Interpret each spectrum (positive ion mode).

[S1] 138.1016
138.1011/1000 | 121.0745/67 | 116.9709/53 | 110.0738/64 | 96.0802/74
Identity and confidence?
Likely formula C7H11N3 ([M+H]+, ion C7H12N3+). Confidence 0.91. RT = 13.6 min.
Candidates for C7H11N3 [M+H]+, with the chance of each: 2-(3-bicyclo[3.1.0]hex-2-enyl)guanidine, NC(N)=NC1=CC2CC2C1: 0.07; (3-ethyl-3,4-dihydro-2H-pyrrol-5-yl)cyanamide, CCC1CN=C(NC#N)C1: 0.04; 4,5,6,7-tetrahydro-1H-indazol-3-amine, Nc1n[nH]c2c1CCCC2: 0.04; something else: 0.85
Annotated peaks: m/z 96.0802 C6H10N+ (CH2N2 lost); m/z 121.0745 C7H9N2+ (NH3 lost); m/z 138.1011 C7H12N3+ precursor

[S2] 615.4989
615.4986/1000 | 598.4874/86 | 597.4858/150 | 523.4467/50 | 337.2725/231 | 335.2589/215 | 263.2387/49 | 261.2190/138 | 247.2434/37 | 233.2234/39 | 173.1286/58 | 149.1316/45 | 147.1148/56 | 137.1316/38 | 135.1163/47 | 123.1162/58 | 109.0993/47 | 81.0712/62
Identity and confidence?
Likely formula C39H66O5 ([M+H]+, ion C39H67O5+). Likely class: Glycerolipids. Confidence 0.92. RT = 11.7 min.
Annotated peaks: m/z 81.0712 C6H9+; m/z 123.1162 C9H15+; m/z 135.1163 C10H15+; m/z 137.1316 C10H17+; m/z 149.1316 C11H17+; m/z 247.2434 C18H31+; m/z 261.2190 C18H29O+; m/z 263.2387 C18H31O+; m/z 335.2589 C21H35O3+; m/z 337.2725 C21H37O3+; m/z 523.4467 C36H59O2+ (C3H8O3 lost); m/z 597.4858 C39H65O4+ (H2O lost); m/z 615.4986 C39H67O5+ precursor

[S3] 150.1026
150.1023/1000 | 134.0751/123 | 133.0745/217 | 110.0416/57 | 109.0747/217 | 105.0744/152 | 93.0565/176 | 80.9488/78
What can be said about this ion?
Composition C8H12N3+; not identified further. Confidence 0.92. RT = 14.6 min.
Annotated peaks: m/z 109.0747 C6H9N2+ (C2H3N lost); m/z 133.0745 C8H9N2+ (NH3 lost); m/z 150.1023 C8H12N3+ precursor

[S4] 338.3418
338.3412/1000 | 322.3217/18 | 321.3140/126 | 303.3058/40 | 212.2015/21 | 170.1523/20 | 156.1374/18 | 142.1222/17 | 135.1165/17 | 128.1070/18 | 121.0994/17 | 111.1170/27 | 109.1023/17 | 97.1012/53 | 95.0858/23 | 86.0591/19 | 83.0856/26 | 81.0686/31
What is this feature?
Likely formula C22H43NO ([M+H]+, ion C22H44NO+). Likely class: Fatty Acyls. Confidence 0.96. RT = 11.4 min.
Annotated peaks: m/z 81.0686 C6H9+; m/z 83.0856 C6H11+; m/z 86.0591 C4H8NO+; m/z 95.0858 C7H11+; m/z 97.1012 C7H13+; m/z 109.1023 C8H13+; m/z 111.1170 C8H15+; m/z 128.1070 C7H14NO+; m/z 135.1165 C10H15+; m/z 142.1222 C8H16NO+; m/z 156.1374 C9H18NO+; m/z 170.1523 C10H20NO+; m/z 212.2015 C13H26NO+; m/z 303.3058 C22H39+ (H2O + NH3 lost); m/z 321.3140 C22H41O+ (NH3 lost); m/z 338.3412 C22H44NO+ precursor

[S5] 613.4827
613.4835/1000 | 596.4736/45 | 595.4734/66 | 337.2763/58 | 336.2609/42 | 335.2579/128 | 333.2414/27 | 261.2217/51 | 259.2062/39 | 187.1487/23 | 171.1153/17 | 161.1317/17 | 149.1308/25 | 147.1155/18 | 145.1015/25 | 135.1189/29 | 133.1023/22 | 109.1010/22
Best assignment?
Likely formula C39H64O5 ([M+H]+, ion C39H65O5+). Likely class: Glycerolipids. Confidence 0.90. RT = 11.2 min.
Annotated peaks: m/z 109.1010 C8H13+; m/z 133.1023 C10H13+; m/z 145.1015 C11H13+; m/z 147.1155 C11H15+; m/z 161.1317 C12H17+; m/z 171.1153 C13H15+; m/z 187.1487 C14H19+; m/z 259.2062 C18H27O+; m/z 261.2217 C18H29O+; m/z 333.2414 C21H33O3+; m/z 335.2579 C21H35O3+; m/z 337.2763 C21H37O3+; m/z 595.4734 C39H63O4+ (H2O lost); m/z 613.4835 C39H65O5+ precursor

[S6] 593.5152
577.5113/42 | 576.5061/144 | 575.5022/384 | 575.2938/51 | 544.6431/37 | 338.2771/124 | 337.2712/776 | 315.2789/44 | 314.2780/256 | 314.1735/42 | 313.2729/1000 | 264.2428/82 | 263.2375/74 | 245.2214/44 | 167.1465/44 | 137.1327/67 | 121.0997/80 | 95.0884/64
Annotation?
Likely formula C37H68O5 ([M+H]+, ion C37H69O5+). Likely class: Glycerolipids. Confidence 0.96. RT = 12.7 min.
Annotated peaks: m/z 121.0997 C9H13+; m/z 137.1327 C10H17+; m/z 263.2375 C18H31O+; m/z 313.2729 C19H37O3+; m/z 337.2712 C21H37O3+; m/z 575.5022 C37H67O4+ (H2O lost)

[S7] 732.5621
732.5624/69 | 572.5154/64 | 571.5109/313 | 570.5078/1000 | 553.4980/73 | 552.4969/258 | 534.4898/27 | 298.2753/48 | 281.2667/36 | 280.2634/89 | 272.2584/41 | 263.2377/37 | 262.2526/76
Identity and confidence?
Likely formula C40H77NO10 ([M+H]+, ion C40H78NO10+). Likely class: Sphingolipids. Confidence 0.96. RT = 11.2 min.
Annotated peaks: m/z 262.2526 C18H32N+; m/z 272.2584 C16H34NO2+; m/z 280.2634 C18H34NO+; m/z 298.2753 C18H36NO2+; m/z 552.4969 C34H66NO4+; m/z 570.5078 C34H68NO5+; m/z 732.5624 C40H78NO10+ precursor

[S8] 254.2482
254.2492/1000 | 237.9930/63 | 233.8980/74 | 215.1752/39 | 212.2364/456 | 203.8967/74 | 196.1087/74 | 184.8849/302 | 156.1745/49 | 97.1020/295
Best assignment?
Composition C16H32NO+; not identified further. Confidence 0.91. RT = 14.5 min.
Candidates for C16H31NO [M+H]+, with the chance of each: N-[(Z)-tetradec-7-enyl]acetamide, CCCCCCC=CCCCCCCNC(C)=O: 0.16; something else: 0.84
Annotated peaks: m/z 97.1020 C7H13+; m/z 156.1745 C10H22N+ (C6H10O lost); m/z 212.2364 C14H30N+ (C2H2O lost); m/z 254.2492 C16H32NO+ precursor

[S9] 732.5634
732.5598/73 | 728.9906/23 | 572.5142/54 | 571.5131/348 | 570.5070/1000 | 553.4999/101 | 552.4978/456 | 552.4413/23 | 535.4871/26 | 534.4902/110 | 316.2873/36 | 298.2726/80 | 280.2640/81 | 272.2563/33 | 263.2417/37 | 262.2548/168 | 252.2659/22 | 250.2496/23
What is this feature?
Likely formula C40H77NO10 ([M+H]+, ion C40H78NO10+). Likely class: Sphingolipids. Confidence 0.98. RT = 11.2 min.
Annotated peaks: m/z 262.2548 C18H32N+; m/z 280.2640 C18H34NO+; m/z 298.2726 C18H36NO2+; m/z 534.4902 C34H64NO3+; m/z 552.4978 C34H66NO4+; m/z 570.5070 C34H68NO5+; m/z 732.5598 C40H78NO10+ precursor

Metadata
Source: Citrus sinensis
MS platform: maXis 4G
Preparation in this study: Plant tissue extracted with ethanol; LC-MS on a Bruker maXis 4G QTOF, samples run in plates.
This injection: health: Sick; strain: Parson Brown; genotype: rootstock: Sour Orange; material: Budwood; hlb disease rating: 3.5
Dataset: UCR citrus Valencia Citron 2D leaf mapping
